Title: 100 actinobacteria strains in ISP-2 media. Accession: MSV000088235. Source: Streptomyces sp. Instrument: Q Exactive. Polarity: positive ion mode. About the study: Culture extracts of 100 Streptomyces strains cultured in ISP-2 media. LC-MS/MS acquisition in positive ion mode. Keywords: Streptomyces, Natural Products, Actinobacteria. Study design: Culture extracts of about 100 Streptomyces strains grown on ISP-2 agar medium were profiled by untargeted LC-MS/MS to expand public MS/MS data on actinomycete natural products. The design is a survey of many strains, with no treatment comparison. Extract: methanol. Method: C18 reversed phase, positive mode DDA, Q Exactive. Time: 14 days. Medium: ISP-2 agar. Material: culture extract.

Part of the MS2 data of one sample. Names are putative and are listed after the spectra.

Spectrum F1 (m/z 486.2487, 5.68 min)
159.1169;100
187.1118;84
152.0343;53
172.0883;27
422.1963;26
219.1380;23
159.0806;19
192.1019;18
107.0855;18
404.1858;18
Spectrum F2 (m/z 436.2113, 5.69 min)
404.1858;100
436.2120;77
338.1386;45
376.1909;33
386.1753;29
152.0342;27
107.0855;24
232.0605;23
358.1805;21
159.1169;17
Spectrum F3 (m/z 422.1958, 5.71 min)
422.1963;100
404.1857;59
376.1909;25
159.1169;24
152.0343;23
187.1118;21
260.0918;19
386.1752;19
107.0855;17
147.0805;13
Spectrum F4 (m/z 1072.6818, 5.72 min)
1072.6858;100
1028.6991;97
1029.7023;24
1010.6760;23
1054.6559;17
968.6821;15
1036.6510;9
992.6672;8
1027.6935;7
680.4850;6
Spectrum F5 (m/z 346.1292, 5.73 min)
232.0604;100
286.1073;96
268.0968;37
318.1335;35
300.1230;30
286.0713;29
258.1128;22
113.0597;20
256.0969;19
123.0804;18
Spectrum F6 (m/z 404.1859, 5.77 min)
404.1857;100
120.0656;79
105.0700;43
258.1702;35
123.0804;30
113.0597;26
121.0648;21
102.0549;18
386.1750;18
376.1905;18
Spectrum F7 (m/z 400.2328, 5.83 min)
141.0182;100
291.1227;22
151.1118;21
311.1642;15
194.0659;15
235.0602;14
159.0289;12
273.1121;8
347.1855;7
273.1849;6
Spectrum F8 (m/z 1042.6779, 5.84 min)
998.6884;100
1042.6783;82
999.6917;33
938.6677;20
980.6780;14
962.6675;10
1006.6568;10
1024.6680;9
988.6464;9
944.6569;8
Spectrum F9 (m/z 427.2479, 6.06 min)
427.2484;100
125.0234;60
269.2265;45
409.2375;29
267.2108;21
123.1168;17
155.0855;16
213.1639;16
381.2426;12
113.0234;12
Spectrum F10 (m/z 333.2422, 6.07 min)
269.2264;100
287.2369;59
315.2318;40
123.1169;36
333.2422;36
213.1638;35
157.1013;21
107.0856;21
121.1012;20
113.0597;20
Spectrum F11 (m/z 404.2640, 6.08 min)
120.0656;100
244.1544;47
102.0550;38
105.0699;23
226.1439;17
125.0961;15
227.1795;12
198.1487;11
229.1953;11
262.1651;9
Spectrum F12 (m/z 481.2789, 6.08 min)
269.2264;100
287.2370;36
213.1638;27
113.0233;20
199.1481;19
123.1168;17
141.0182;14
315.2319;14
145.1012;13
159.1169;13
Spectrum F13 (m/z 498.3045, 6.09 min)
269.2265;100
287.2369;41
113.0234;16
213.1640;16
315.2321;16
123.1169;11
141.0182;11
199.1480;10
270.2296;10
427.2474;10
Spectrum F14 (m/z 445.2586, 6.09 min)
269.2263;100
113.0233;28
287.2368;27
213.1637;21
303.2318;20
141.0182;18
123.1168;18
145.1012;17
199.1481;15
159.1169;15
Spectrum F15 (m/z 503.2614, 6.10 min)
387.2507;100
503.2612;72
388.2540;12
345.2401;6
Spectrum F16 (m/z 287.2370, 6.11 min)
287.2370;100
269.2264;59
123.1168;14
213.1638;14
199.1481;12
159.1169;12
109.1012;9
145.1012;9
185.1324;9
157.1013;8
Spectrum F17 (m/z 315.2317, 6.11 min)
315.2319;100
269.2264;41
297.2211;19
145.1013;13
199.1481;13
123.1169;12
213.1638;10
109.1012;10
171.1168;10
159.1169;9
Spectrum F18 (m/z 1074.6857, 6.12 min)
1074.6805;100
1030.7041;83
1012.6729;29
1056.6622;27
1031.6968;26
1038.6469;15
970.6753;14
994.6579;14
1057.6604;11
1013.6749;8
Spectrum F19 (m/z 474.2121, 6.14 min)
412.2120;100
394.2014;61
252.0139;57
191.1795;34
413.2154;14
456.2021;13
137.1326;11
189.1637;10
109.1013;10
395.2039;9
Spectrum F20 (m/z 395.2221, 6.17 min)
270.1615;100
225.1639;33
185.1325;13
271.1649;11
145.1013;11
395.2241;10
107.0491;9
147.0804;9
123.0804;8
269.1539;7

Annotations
F1 (486.2487): The ion is C27H36NO7+. (p = 0.99).
Peak assignments: 422.1963 C25H28NO5+ (C2H8O2 lost); 404.1858 C25H26NO4+ (C2H10O3 lost); 219.1380 C14H19O2+; 192.1019 C11H14NO2+; 187.1118 C13H15O+; 172.0883 C12H12O+•; 159.1169 C12H15+; 159.0806 C11H11O+; 152.0343 C7H6NO3+; 107.0855 C8H11+
F2 (436.2113): The ion is C26H30NO5+.
Peak assignments: 436.2120 C26H30NO5+ precursor; 404.1858 C25H26NO4+ (CH4O lost); 386.1753 C25H24NO3+ (CH6O2 lost); 376.1909 C24H26NO3+ (C2H4O2 lost); 358.1805 C24H24NO2+ (C2H6O3 lost); 338.1386 C20H20NO4+ (C6H10O lost); 232.0605 C12H10NO4+; 159.1169 C12H15+; 152.0342 C7H6NO3+; 107.0855 C8H11+
F3 (422.1958): The ion is C25H28NO5+. Co-elutes with F1, which gives this ion as a fragment: possibly formed in the source.
Peak assignments: 422.1963 C25H28NO5+ precursor; 404.1857 C25H26NO4+ (H2O lost); 386.1752 C25H24NO3+ (2 H2O lost); 376.1909 C24H26NO3+ (CH2O2 lost); 260.0918 C14H14NO4+; 187.1118 C13H15O+; 159.1169 C12H15+; 152.0343 C7H6NO3+; 147.0805 C10H11O+; 107.0855 C8H11+
F4 (1072.6818): No confident match or formula.
F5 (346.1292): Likely formula C18H19NO6 ([M+H]+, ion C18H20NO6+). (p = 0.71).
Peak assignments: 318.1335 C17H20NO5+ (CO lost); 300.1230 C17H18NO4+ (CH2O2 lost); 286.1073 C16H16NO4+ (C2H4O2 lost); 286.0713 C15H12NO5+ (C3H8O lost); 268.0968 C16H14NO3+ (C2H6O3 lost); 258.1128 C15H16NO3+ (C3H4O3 lost); 256.0969 C15H14NO3+ (C3H6O3 lost); 232.0604 C12H10NO4+; 123.0804 C8H11O+; 113.0597 C6H9O2+
F6 (404.1859): The ion is C25H26NO4+. Another ion of the same compound would help confirm this. (p = 0.93).
Peak assignments: 404.1857 C25H26NO4+ precursor; 386.1750 C25H24NO3+ (H2O lost); 376.1905 C24H26NO3+ (CO lost); 123.0804 C8H11O+; 121.0648 C8H9O+; 120.0656 C4H10NO3+; 113.0597 C6H9O2+; 105.0700 C8H9+; 102.0549 C4H8NO2+
F7 (400.2328): Likely formula C20H30O7 ([M+NH4]+, ion C20H34NO7+). Likely class: Organooxygen compounds.
Peak assignments: 347.1855 C20H27O5+ (2 H2O + NH3 lost); 311.1642 C20H23O3+ (H11NO4 lost); 273.1849 C18H25O2+; 194.0659 C6H12NO6+; 159.0289 C6H7O5+; 151.1118 C10H15O+; 141.0182 C6H5O4+
F8 (1042.6779): Likely formula C54H95N3O16 ([M+H]+, ion C54H96N3O16+).
Peak assignments: 1042.6783 C54H96N3O16+ precursor; 1024.6680 C54H94N3O15+ (H2O lost); 1006.6568 C54H92N3O14+ (2 H2O lost); 998.6884 C53H96N3O14+ (CO2 lost); 988.6464 C54H90N3O13+ (3 H2O lost); 980.6780 C53H94N3O13+ (CH2O3 lost); 962.6675 C53H92N3O12+ (CH4O4 lost); 944.6569 C53H90N3O11+ (CH6O5 lost); 938.6677 C51H92N3O12+
F9 (427.2479): The ion is C26H35O5+. (p = 1.00).
Peak assignments: 427.2484 C26H35O5+ precursor; 409.2375 C26H33O4+ (H2O lost); 381.2426 C25H33O3+ (CH2O2 lost); 269.2265 C20H29+; 267.2108 C20H27+; 213.1639 C16H21+; 155.0855 C12H11+; 125.0234 C6H5O3+; 123.1168 C9H15+; 113.0234 C5H5O3+
F10 (333.2422): Likely formula C21H32O3 ([M+H]+, ion C21H33O3+). (p = 0.89).
Peak assignments: 333.2422 C21H33O3+ precursor; 315.2318 C21H31O2+ (H2O lost); 287.2369 C20H31O+ (CH2O2 lost); 269.2264 C20H29+ (CH2O2 + H2O lost); 213.1638 C16H21+; 157.1013 C12H13+; 123.1169 C9H15+; 121.1012 C9H13+; 113.0597 C6H9O2+; 107.0856 C8H11+
F11 (404.2640): Likely formula C20H37NO7 ([M+H]+, ion C20H38NO7+). (p = 0.99).
Peak assignments: 262.1651 C12H24NO5+; 244.1544 C12H22NO4+; 229.1953 C17H25+; 227.1795 C17H23+; 226.1439 C12H20NO3+; 198.1487 C11H20NO2+; 125.0961 C8H13O+; 120.0656 C4H10NO3+; 105.0699 C8H9+; 102.0550 C4H8NO2+
F12 (481.2789): Ion formula probably C26H41O8+. (p = 0.84).
Peak assignments: 315.2319 C21H31O2+; 287.2370 C20H31O+; 269.2264 C20H29+; 213.1638 C16H21+; 199.1481 C15H19+; 159.1169 C12H15+; 145.1012 C11H13+; 141.0182 C6H5O4+; 123.1168 C9H15+; 113.0233 C5H5O3+
F13 (498.3045): Likely formula C26H40O8 ([M+NH4]+, ion C26H44NO8+). (p = 0.97).
Peak assignments: 427.2474 C26H35O5+ (H9NO3 lost); 315.2321 C21H31O2+; 287.2369 C20H31O+; 269.2265 C20H29+; 213.1640 C16H21+; 199.1480 C15H19+; 141.0182 C6H5O4+; 123.1169 C9H15+; 113.0234 C5H5O3+
F14 (445.2586): The ion is C26H37O6+.
Peak assignments: 303.2318 C20H31O2+; 287.2368 C20H31O+; 269.2263 C20H29+; 213.1637 C16H21+; 199.1481 C15H19+; 159.1169 C12H15+; 145.1012 C11H13+; 141.0182 C6H5O4+; 123.1168 C9H15+; 113.0233 C5H5O3+
F15 (503.2614): Likely formula C26H40O8 ([M+Na]+, ion C26H40NaO8+). (p = 0.95).
Peak assignments: 503.2612 C26H40NaO8+ precursor; 387.2507 C22H36NaO4+; 345.2401 C20H34NaO3+
F16 (287.2370): The ion is C20H31O+. (p = 1.00) Possibly an in-source product of F10.
Peak assignments: 287.2370 C20H31O+ precursor; 269.2264 C20H29+ (H2O lost); 213.1638 C16H21+ (C4H10O lost); 199.1481 C15H19+ (C5H12O lost); 185.1324 C14H17+; 159.1169 C12H15+; 157.1013 C12H13+; 145.1012 C11H13+; 123.1168 C9H15+; 109.1012 C8H13+
F17 (315.2317): The ion is C21H31O2+. Possibly an in-source product of F13.
Peak assignments: 315.2319 C21H31O2+ precursor; 297.2211 C21H29O+ (H2O lost); 269.2264 C20H29+ (CH2O2 lost); 213.1638 C16H21+; 199.1481 C15H19+; 171.1168 C13H15+; 159.1169 C12H15+; 145.1013 C11H13+; 123.1169 C9H15+; 109.1012 C8H13+
F18 (1074.6857): Unknown.
F19 (474.2121): The ion is C25H32NO8+.
Peak assignments: 456.2021 C25H30NO7+ (H2O lost); 412.2120 C24H30NO5+ (CH2O3 lost); 394.2014 C24H28NO4+ (CH4O4 lost); 252.0139 C10H6NO7+; 191.1795 C14H23+; 189.1637 C14H21+; 137.1326 C10H17+; 109.1013 C8H13+
F20 (395.2221): The ion is C25H31O4+.
Peak assignments: 395.2241 C25H31O4+ precursor; 270.1615 C18H22O2+•; 269.1539 C18H21O2+; 225.1639 C17H21+; 185.1325 C14H17+; 147.0804 C10H11O+; 145.1013 C11H13+; 123.0804 C8H11O+; 107.0491 C7H7O+
